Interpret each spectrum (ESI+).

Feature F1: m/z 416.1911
**s, above 40% of base peak** 102.055; 201.091 [C13H13O2+]; 243.102; 247.096; 261.114; 271.098 [C16H15O4+ (loss of C3H15NO5)]; 275.130 [C16H19O4+ (loss of C3H11NO5)]; 279.125 [C15H19O5+ (loss of C4H11NO4)]; 289.109 [C16H17O5+ (loss of C3H13NO4)]; 303.125 [C17H19O5+ (loss of C2H11NO4)]; 307.120 [C16H19O6+ (loss of C3H11NO3)]; 321.135 [C17H21O6+ (loss of C2H9NO3)]; 335.114 [C17H19O7+ (loss of C2H11NO2)]; 339.146 [C17H23O7+ (loss of C2H7NO2)]; 349.130 [C18H21O7+ (loss of CH9NO2)]; 353.162 [C18H25O7+ (loss of CH5NO2)]; 367.141 [C18H23O8+ (loss of CH7NO)]; 381.156 [C19H25O8+ (loss of H2O + NH3)]
Best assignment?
Composition C19H30NO9+; not identified further. (p = 1.00). It comes off at 6.5 min.

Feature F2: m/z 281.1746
**s, above 40% of base peak** 119.086 [C9H11+ (loss of C7H14O4)]; 129.055 [C6H9O3+ (loss of C10H16O)]; 133.101 [C10H13+ (loss of C6H12O4)]; 137.096 [C9H13O+ (loss of C7H12O3)]; 147.117 [C11H15+ (loss of C5H10O4)]; 149.096 [C10H13O+ (loss of C6H12O3)]; 151.075 [C9H11O2+ (loss of C7H14O2)]; 161.096 [C11H13O+ (loss of C5H12O3)]; 175.075; 175.112 [C12H15O+ (loss of C4H10O3)]; 189.091; 189.127 [C13H17O+ (loss of C3H8O3)]; 193.086 [C11H13O3+ (loss of C5H12O)]; 203.107 [C13H15O2+ (loss of C3H10O2)]; 221.081; 221.117; 249.111; 263.128
Annotation?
Composition C16H25O4+; not identified further. (p = 1.00). It comes off at 6.5 min.

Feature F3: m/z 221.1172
**s, above 40% of base peak** 161.096 [C11H13O+ (loss of C2H4O2)]; 165.055 [C9H9O3+ (loss of C4H8)]; 203.107 [C13H15O2+ (loss of H2O)]
**m, 10-40%** 83.050 [C5H7O+ (loss of C8H10O2)]; 85.029 [C4H5O2+ (loss of C9H12O)]; 137.096 [C9H13O+ (loss of C4H4O2)]; 163.075 [C10H11O2+ (loss of C3H6O)]; 221.116 [C13H17O3+ precursor]
**w, below 10%** 97.065; 105.070; 119.086; 133.101 [C10H13+ (loss of C3H4O3)]; 137.060; 146.073; 161.060; 175.112; 178.123; 179.106
Annotation?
Composition C13H17O3+; not identified further. (p = 1.00). It comes off at 6.5 min.

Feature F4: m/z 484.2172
**s, above 40% of base peak** 269.117; 283.133; 311.128; 315.123; 329.139; 339.123 [C20H19O5+ (loss of C3H15NO5)]; 343.155 [C20H23O5+ (loss of C3H11NO5)]; 357.134 [C20H21O6+ (loss of C3H13NO4)]; 371.149 [C21H23O6+ (loss of C2H11NO4)]; 389.162 [C21H25O7+ (loss of C2H9NO3)]; 399.140; 403.180; 407.177; 417.155 [C22H25O8+ (loss of CH9NO2)]; 431.165; 435.173; 449.182 [C23H29O9+ (loss of H2O + NH3)]; 467.199
Identity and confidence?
Likely formula C23H30O10 ([M+NH4]+, ion C23H34NO10+). (p = 0.97). It comes off at 6.6 min.

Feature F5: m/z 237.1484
**s, above 40% of base peak** 237.148 [C14H21O3+ precursor]
**m, 10-40%** 159.117 [C12H15+ (loss of C2H6O3)]; 181.086 [C10H13O3+ (loss of C4H8)]
**w, below 10%** 93.070 [C7H9+ (loss of C7H12O3)]; 99.045 [C5H7O2+ (loss of C9H14O)]; 109.065 [C7H9O+ (loss of C7H12O2)]; 121.065 [C8H9O+ (loss of C6H12O2)]; 131.086 [C10H11+ (loss of C4H10O3)]; 133.101 [C10H13+ (loss of C4H8O3)]; 135.081 [C9H11O+ (loss of C5H10O2)]; 137.060 [C8H9O2+ (loss of C6H12O)]; 139.075 [C8H11O2+ (loss of C6H10O)]; 163.039; 163.075 [C10H11O2+ (loss of C4H10O)]; 173.133 [C13H17+ (loss of CH2O2 + H2O)]; 177.091 [C11H13O2+ (loss of C3H8O)]; 177.127 [C12H17O+ (loss of C2H4O2)]; 219.138 [C14H19O2+ (loss of H2O)]
Best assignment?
Likely formula C14H20O3 ([M+H]+, ion C14H21O3+). (p = 0.90). It comes off at 6.6 min.

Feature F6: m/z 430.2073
**s, above 40% of base peak** 215.107 [C14H15O2+]; 243.102; 257.118; 261.112; 275.092; 275.128; 285.112 [C17H17O4+ (loss of C3H15NO5)]; 303.123 [C17H19O5+ (loss of C3H13NO4)]; 317.139 [C18H21O5+ (loss of C2H11NO4)]; 321.134 [C17H21O6+ (loss of C3H11NO3)]; 331.118 [C18H19O6+ (loss of C2H13NO3)]; 335.112 [C17H19O7+ (loss of C3H13NO2)]; 335.150 [C18H23O6+ (loss of C2H9NO3)]; 349.128 [C18H21O7+ (loss of C2H11NO2)]; 363.144 [C19H23O7+ (loss of CH9NO2)]; 381.117; 381.155 [C19H25O8+ (loss of CH7NO)]; 395.171 [C20H27O8+ (loss of H2O + NH3)]
Identity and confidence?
Likely formula C20H28O9 ([M+NH4]+, ion C20H32NO9+). (p = 0.98). It comes off at 6.7 min.

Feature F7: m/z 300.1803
**s, above 40% of base peak** 130.086 [C6H12NO2+ (loss of C9H14O3)]
**m, 10-40%** 81.070 [C6H9+]; 86.061 [C4H8NO+]; 98.060 [C5H8NO+]; 101.060 [C5H9O2+ (loss of C10H17NO3)]; 109.065 [C7H9O+ (loss of C8H17NO4)]; 141.091 [C8H13O2+ (loss of C7H13NO3)]; 172.097 [C8H14NO3+ (loss of C7H12O2)]; 226.144 [C12H20NO3+ (loss of C3H6O2)]
**w, below 10%** 90.055; 99.081 [C6H11O+]; 100.076; 160.097 [C7H14NO3+ (loss of C8H12O2)]; 179.070; 194.117; 265.143; 283.153; 300.180 [C15H26NO5+ precursor]
Annotation?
Composition C15H26NO5+; not identified further. (p = 0.97). It comes off at 6.7 min.

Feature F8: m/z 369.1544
**s, above 40% of base peak** 161.096 [C11H13O+]; 173.096 [C12H13O+ (loss of C6H12O7)]; 185.096 [C13H13O+ (loss of C5H12O7)]; 189.091 [C12H13O2+ (loss of C6H12O6)]; 203.107 [C13H15O2+ (loss of C5H10O6)]; 213.091; 217.086 [C13H13O3+ (loss of C5H12O5)]; 217.122; 231.102 [C14H15O3+ (loss of C4H10O5)]; 245.118 [C15H17O3+ (loss of C3H8O5)]; 249.111; 259.097 [C15H15O4+ (loss of C3H10O4)]; 263.128 [C15H19O4+ (loss of C3H6O4)]; 273.113 [C16H17O4+ (loss of C2H8O4)]; 277.108 [C15H17O5+ (loss of C3H8O3)]; 291.123 [C16H19O5+ (loss of C2H6O3)]; 319.118 [C17H19O6+ (loss of CH6O2)]; 337.125
What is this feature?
Composition C18H25O8+; not identified further. (p = 1.00). It comes off at 6.7 min.

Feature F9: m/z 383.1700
**s, above 40% of base peak** 173.096 [C12H13O+]; 189.091 [C12H13O2+ (loss of C7H14O6)]; 199.112 [C14H15O+ (loss of C5H12O7)]; 203.107 [C13H15O2+ (loss of C6H12O6)]; 213.091; 217.086 [C13H13O3+ (loss of C6H14O5)]; 217.122; 227.107; 231.101 [C14H15O3+ (loss of C5H12O5)]; 245.117 [C15H17O3+ (loss of C4H10O5)]; 259.097; 259.133 [C16H19O3+ (loss of C3H8O5)]; 273.112 [C16H17O4+ (loss of C3H10O4)]; 287.128 [C17H19O4+ (loss of C2H8O4)]; 291.123 [C16H19O5+ (loss of C3H8O3)]; 305.138 [C17H21O5+ (loss of C2H6O3)]; 333.133 [C18H21O6+ (loss of CH6O2)]; 351.144 [C18H23O7+ (loss of CH4O)]
What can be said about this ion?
Likely formula C19H26O8 ([M+H]+, ion C19H27O8+). (p = 0.94). It comes off at 6.7 min.

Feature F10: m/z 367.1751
**s, above 40% of base peak** 173.096 [C12H13O+ (loss of C7H14O6)]; 187.112 [C13H15O+ (loss of C6H12O6)]; 201.091 [C13H13O2+ (loss of C6H14O5)]; 215.107 [C14H15O2+ (loss of C5H12O5)]; 229.086; 229.122 [C15H17O2+ (loss of C4H10O5)]; 243.102; 243.138 [C16H19O2+ (loss of C3H8O5)]; 257.118 [C16H17O3+ (loss of C3H10O4)]; 261.113 [C15H17O4+ (loss of C4H10O3)]; 261.149 [C16H21O3+ (loss of C3H6O4)]; 271.133 [C17H19O3+ (loss of C2H8O4)]; 275.129 [C16H19O4+ (loss of C3H8O3)]; 289.107 [C16H17O5+ (loss of C3H10O2)]; 289.144 [C17H21O4+ (loss of C2H6O3)]; 317.139 [C18H21O5+ (loss of CH6O2)]; 335.152; 367.177 [C19H27O7+ precursor]
What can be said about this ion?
Composition C19H27O7+; not identified further. (p = 1.00). It comes off at 6.8 min.

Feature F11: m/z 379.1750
**s, above 40% of base peak** 157.101 [C12H13+]; 199.111; 213.091 [C14H13O2+ (loss of C6H14O5)]; 213.127 [C15H17O+ (loss of C5H10O6)]; 227.107 [C15H15O2+ (loss of C5H12O5)]; 241.122 [C16H17O2+ (loss of C4H10O5)]; 255.138 [C17H19O2+ (loss of C3H8O5)]; 259.097 [C15H15O4+ (loss of C5H12O3)]; 259.133 [C16H19O3+ (loss of C4H8O4)]; 273.149 [C17H21O3+ (loss of C3H6O4)]; 283.133 [C18H19O3+ (loss of C2H8O4)]; 287.129 [C17H19O4+ (loss of C3H8O3)]; 301.144 [C18H21O4+ (loss of C2H6O3)]; 319.155 [C18H23O5+ (loss of C2H4O2)]; 329.139 [C19H21O5+ (loss of CH6O2)]; 347.152 [C19H23O6+ (loss of CH4O)]; 361.165 [C20H25O6+ (loss of H2O)]; 379.177 [C20H27O7+ precursor]
What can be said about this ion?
Composition C20H27O7+; not identified further. (p = 1.00). It comes off at 6.8 min.

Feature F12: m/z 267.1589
**s, above 40% of base peak** 151.075 [C9H11O2+ (loss of C6H12O2)]; 193.086 [C11H13O3+ (loss of C4H10O)]; 249.148 [C15H21O3+ (loss of H2O)]; 267.159 [C15H23O4+ precursor]
**m, 10-40%** 189.127 [C13H17O+ (loss of C2H6O3)]; 211.096 [C11H15O4+ (loss of C4H8)]
**w, below 10%** 81.070 [C6H9+ (loss of C9H14O4)]; 119.086 [C9H11+ (loss of C6H12O4)]; 123.081 [C8H11O+ (loss of C7H12O3)]; 147.080 [C10H11O+ (loss of C5H12O3)]; 165.091 [C10H13O2+ (loss of C5H10O2)]; 175.075; 181.086 [C10H13O3+ (loss of C5H10O)]; 207.102 [C12H15O3+ (loss of C3H8O)]; 207.137; 231.138 [C15H19O2+ (loss of 2 H2O)]; 235.097; 235.133 [C14H19O3+ (loss of CH4O)]
What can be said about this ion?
Composition C15H23O4+; not identified further. (p = 1.00). It comes off at 6.8 min.

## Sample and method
Source given for the study: environmental samples
Instrument: Q Exactive
Preparation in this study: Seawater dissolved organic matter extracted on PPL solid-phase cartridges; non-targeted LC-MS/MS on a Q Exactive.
Extract: PPL solid-phase extraction
Material: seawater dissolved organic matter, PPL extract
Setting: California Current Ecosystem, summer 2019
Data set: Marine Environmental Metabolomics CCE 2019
